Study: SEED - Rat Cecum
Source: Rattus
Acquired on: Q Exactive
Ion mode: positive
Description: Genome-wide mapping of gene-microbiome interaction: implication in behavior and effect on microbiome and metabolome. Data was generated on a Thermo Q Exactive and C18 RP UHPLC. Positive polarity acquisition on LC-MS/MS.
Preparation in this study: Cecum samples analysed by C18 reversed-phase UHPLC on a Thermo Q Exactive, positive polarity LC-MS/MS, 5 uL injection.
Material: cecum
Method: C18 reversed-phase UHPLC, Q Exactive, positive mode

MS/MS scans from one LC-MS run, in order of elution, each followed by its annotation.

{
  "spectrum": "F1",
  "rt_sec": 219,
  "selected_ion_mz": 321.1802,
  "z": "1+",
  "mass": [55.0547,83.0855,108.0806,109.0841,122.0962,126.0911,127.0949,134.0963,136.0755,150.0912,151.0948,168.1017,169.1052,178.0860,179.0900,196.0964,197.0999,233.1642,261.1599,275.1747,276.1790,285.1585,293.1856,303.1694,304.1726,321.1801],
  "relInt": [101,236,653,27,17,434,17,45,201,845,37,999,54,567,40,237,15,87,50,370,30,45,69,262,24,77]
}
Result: Main product ions: 168.1017 C9H14NO2+, 150.0912 C9H12NO+. C17H25N2O4+; most likely C17H24N2O4 as [M+H]+. No structure assigned. Confidence 0.92.

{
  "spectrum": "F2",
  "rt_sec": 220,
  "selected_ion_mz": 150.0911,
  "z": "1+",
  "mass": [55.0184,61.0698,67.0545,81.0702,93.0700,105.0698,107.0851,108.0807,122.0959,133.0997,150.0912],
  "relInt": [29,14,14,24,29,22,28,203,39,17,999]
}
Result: Fragments: 122.0959 C8H12N+, 108.0807 C7H10N+, 93.0700 C7H9+. The ion is C9H12NO+. Confidence 0.99.

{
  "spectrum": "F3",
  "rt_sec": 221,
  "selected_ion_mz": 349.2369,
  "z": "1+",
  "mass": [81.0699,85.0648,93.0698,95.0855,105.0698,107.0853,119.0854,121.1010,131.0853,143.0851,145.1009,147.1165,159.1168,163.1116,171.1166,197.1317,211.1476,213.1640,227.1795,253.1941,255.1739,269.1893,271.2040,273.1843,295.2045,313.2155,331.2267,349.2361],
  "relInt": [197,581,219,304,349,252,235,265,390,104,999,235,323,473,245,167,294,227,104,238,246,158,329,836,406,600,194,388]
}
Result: Fragments: 313.2155 C21H29O2+, 295.2045 C21H27O+, 273.1843 C18H25O2+, 163.1116 C11H15O+, 145.1009 C11H13+, 85.0648 C5H9O+. C21H33O4+; most likely C21H32O4 as [M+H]+. No structure assigned. Confidence 0.94.
Ranked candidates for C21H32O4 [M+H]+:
CC(=O)C1CCC2(O)C1(C)CCC1C34CCC(O)CC3CCC12OC4, p=0.06
CC(=O)C1(O)CCC2C3CCC4CC(O)CCC4(C)C3C(=O)CC21C, p=0.05
Alfadolone, CC12CC(=O)C3C(CCC4CC(O)CCC43C)C1CCC2C(=O)CO, p=0.04
CC(=O)C1CCC2C3CCC4CC(O)C(O)CC4(C)C3C(=O)CC12C, p=0.03
other, p=0.82

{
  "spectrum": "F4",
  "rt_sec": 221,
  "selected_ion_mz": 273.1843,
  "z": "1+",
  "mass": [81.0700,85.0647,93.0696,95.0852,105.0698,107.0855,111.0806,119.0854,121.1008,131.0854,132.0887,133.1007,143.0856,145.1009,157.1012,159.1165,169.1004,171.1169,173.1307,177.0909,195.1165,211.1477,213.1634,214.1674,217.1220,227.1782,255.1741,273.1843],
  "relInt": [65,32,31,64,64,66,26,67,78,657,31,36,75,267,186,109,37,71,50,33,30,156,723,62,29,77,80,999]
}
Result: Fragment formulas: 213.1634 C16H21+, 145.1009 C11H13+, 131.0854 C10H11+. The ion is C18H25O2+. Confidence 1.00. Possibly an in-source product of F3.

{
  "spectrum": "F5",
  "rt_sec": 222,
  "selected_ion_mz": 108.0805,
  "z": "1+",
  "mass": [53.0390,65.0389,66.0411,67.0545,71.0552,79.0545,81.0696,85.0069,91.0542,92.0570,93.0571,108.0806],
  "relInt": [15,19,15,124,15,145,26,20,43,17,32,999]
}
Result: Fragments: 91.0542 C7H7+, 79.0545 C6H7+, 67.0545 C5H7+. The ion is C7H10N+. Confidence 1.00. Possibly an in-source product of F1.

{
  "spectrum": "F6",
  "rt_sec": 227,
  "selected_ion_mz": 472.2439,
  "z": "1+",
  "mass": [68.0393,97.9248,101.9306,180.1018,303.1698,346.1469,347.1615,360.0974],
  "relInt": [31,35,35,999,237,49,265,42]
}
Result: Unassigned.

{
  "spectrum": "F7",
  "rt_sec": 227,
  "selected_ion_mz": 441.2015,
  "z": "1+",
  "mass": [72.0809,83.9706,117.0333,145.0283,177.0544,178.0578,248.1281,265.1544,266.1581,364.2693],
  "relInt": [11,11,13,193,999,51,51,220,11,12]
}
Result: Fragments: 265.1544 C14H21N2O3+, 248.1281 C14H18NO3+, 177.0544 C10H9O3+, 145.0283 C9H5O2+, 117.0333 C8H5O+. C24H28N2O6, seen as [M+H]+. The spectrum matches Diferuloyl putrescine, c1cc(O)c(OC)cc1C=CC(=O)NCCCCNC(=O)C=Cc1ccc(O)c(OC)c1 (MSI level 2). Regioisomers cannot be ruled out by MS2. Class: Benzenoids > Phenols.

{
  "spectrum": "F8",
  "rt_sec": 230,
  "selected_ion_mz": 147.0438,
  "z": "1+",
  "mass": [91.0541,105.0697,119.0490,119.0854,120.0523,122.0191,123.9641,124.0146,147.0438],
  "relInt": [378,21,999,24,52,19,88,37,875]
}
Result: The ion is C9H7O2+. Confidence 1.00.
